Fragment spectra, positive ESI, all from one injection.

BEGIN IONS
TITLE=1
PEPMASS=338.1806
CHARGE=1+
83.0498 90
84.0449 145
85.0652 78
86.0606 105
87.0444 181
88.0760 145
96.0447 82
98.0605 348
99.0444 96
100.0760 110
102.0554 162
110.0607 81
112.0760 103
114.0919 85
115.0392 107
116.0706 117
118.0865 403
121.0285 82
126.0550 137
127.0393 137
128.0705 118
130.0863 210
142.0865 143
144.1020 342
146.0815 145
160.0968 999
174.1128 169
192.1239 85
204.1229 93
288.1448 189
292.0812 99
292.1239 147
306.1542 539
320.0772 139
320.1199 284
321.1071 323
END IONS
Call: Ion C14H28NO8+, likely [M+H]+ of C14H27NO8; structure open. Confidence 0.95. It comes off at 70 s.
Peaks:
83.0498 = C5H7O+
84.0449 = C4H6NO+
85.0652 = C5H9O+
86.0606 = C4H8NO+
87.0444 = C4H7O2+
88.0760 = C4H10NO+
96.0447 = C5H6NO+
98.0605 = C5H8NO+
99.0444 = C5H7O2+
100.0760 = C5H10NO+
102.0554 = C4H8NO2+
110.0607 = C6H8NO+
112.0760 = C6H10NO+
114.0919 = C6H12NO+
115.0392 = C5H7O3+
116.0706 = C5H10NO2+
118.0865 = C5H12NO2+
121.0285 = C7H5O2+
126.0550 = C6H8NO2+
127.0393 = C6H7O3+
128.0705 = C6H10NO2+
130.0863 = C6H12NO2+
142.0865 = C7H12NO2+
144.1020 = C7H14NO2+
146.0815 = C6H12NO3+
160.0968 = C7H14NO3+
174.1128 = C8H16NO3+
192.1239 = C8H18NO4+
204.1229 = C9H18NO4+
288.1448 = C13H22NO6+ (loss of CH6O2)

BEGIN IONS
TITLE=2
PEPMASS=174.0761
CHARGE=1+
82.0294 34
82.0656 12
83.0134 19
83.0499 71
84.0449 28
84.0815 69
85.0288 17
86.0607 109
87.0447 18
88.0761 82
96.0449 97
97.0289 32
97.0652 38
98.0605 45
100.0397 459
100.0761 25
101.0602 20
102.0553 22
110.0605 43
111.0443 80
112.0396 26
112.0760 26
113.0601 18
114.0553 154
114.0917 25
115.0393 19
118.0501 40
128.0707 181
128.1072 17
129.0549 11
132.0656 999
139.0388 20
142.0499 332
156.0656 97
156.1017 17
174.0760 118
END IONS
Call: Ion C7H12NO4+, likely [M+H]+ of C7H11NO4; structure open. Confidence 0.91. It comes off at 69 s.
Peaks:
83.0499 = C5H7O+ (loss of C2H5NO3)
84.0815 = C5H10N+ (loss of C2H2O4)
86.0607 = C4H8NO+ (loss of C3H4O3)
88.0761 = C4H10NO+ (loss of C3H2O3)
96.0449 = C5H6NO+ (loss of C2H6O3)
98.0605 = C5H8NO+ (loss of C2H4O3)
100.0397 = C4H6NO2+ (loss of C3H6O2)
110.0605 = C6H8NO+ (loss of CH2O2 + H2O)
111.0443 = C6H7O2+ (loss of CH5NO2)
114.0553 = C5H8NO2+ (loss of C2H4O2)
118.0501 = C4H8NO3+ (loss of C3H4O)
128.0707 = C6H10NO2+ (loss of CH2O2)
132.0656 = C5H10NO3+ (loss of C2H2O)
142.0499 = C6H8NO3+ (loss of CH4O)
156.0656 = C7H10NO3+ (loss of H2O)
174.0760 = precursor

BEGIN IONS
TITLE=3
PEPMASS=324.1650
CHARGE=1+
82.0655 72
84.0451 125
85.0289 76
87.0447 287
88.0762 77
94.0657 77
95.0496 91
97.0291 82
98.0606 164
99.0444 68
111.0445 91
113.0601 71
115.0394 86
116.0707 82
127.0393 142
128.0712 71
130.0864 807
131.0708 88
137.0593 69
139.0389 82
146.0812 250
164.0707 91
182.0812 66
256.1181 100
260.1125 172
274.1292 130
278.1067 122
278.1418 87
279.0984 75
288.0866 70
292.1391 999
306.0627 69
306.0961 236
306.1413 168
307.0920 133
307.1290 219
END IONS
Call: Ion C13H26NO8+, likely [M+H]+ of C13H25NO8; structure open. Class: Organooxygen compounds. Confidence 0.94. It comes off at 72 s.
Peaks:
82.0655 = C5H8N+
84.0451 = C4H6NO+
85.0289 = C4H5O2+
87.0447 = C4H7O2+
88.0762 = C4H10NO+
94.0657 = C6H8N+
95.0496 = C6H7O+
97.0291 = C5H5O2+
98.0606 = C5H8NO+
99.0444 = C5H7O2+
111.0445 = C6H7O2+
113.0601 = C6H9O2+
115.0394 = C5H7O3+
116.0707 = C5H10NO2+
127.0393 = C6H7O3+
128.0712 = C6H10NO2+
130.0864 = C6H12NO2+
131.0708 = C6H11O3+
137.0593 = C8H9O2+
139.0389 = C7H7O3+
146.0812 = C6H12NO3+
164.0707 = C9H10NO2+
256.1181 = C12H18NO5+ (loss of CH8O3)
274.1292 = C12H20NO6+ (loss of CH6O2)
292.1391 = C12H22NO7+ (loss of CH4O)

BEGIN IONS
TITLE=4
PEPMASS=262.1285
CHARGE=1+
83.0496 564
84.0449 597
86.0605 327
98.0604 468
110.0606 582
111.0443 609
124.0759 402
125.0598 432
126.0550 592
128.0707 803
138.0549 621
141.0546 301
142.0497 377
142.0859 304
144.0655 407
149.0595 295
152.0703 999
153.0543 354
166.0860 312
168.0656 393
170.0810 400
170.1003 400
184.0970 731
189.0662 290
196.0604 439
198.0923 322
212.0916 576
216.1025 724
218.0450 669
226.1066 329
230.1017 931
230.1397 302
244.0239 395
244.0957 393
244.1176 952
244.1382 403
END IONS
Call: Composition C11H20NO6+; not identified further. Possibly formed in the source. Confidence 0.97. It comes off at 70 s.
Peaks:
83.0496 = C5H7O+
84.0449 = C4H6NO+
86.0605 = C4H8NO+
98.0604 = C5H8NO+
110.0606 = C6H8NO+
111.0443 = C6H7O2+
124.0759 = C7H10NO+
125.0598 = C7H9O2+
126.0550 = C6H8NO2+
128.0707 = C6H10NO2+
138.0549 = C7H8NO2+
141.0546 = C7H9O3+
142.0497 = C6H8NO3+
142.0859 = C7H12NO2+
144.0655 = C6H10NO3+
149.0595 = C9H9O2+
152.0703 = C8H10NO2+
153.0543 = C8H9O3+
166.0860 = C9H12NO2+ (loss of C2H8O4)
168.0656 = C8H10NO3+ (loss of C3H10O3)
170.0810 = C8H12NO3+ (loss of C3H8O3)
184.0970 = C9H14NO3+ (loss of C2H6O3)
196.0604 = C9H10NO4+ (loss of C2H10O2)
212.0916 = C10H14NO4+ (loss of CH6O2)
244.0957 = C11H16O6+•

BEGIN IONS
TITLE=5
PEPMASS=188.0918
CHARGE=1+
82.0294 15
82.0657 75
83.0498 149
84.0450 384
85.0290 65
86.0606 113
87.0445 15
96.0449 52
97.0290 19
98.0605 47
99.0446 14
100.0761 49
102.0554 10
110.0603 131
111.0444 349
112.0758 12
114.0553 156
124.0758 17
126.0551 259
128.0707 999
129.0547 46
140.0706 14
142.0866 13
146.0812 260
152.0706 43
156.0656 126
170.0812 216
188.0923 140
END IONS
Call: Composition C8H14NO4+; not identified further. Possibly formed in the source. Confidence 1.00. It comes off at 71 s.
Peaks:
82.0657 = C5H8N+
83.0498 = C5H7O+
84.0450 = C4H6NO+
85.0290 = C4H5O2+
86.0606 = C4H8NO+
96.0449 = C5H6NO+ (loss of C3H8O3)
98.0605 = C5H8NO+ (loss of C3H6O3)
100.0761 = C5H10NO+ (loss of C3H4O3)
110.0603 = C6H8NO+ (loss of C2H6O3)
111.0444 = C6H7O2+ (loss of C2H7NO2)
114.0553 = C5H8NO2+ (loss of C3H6O2)
126.0551 = C6H8NO2+ (loss of C2H6O2)
128.0707 = C6H10NO2+ (loss of C2H4O2)
129.0547 = C6H9O3+ (loss of C2H5NO)
146.0812 = C6H12NO3+ (loss of C2H2O)
152.0706 = C8H10NO2+ (loss of 2 H2O)
156.0656 = C7H10NO3+ (loss of CH4O)
170.0812 = C8H12NO3+ (loss of H2O)
188.0923 = precursor

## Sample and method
Source given for the study: environmental samples
MS platform: Q Exactive
Preparation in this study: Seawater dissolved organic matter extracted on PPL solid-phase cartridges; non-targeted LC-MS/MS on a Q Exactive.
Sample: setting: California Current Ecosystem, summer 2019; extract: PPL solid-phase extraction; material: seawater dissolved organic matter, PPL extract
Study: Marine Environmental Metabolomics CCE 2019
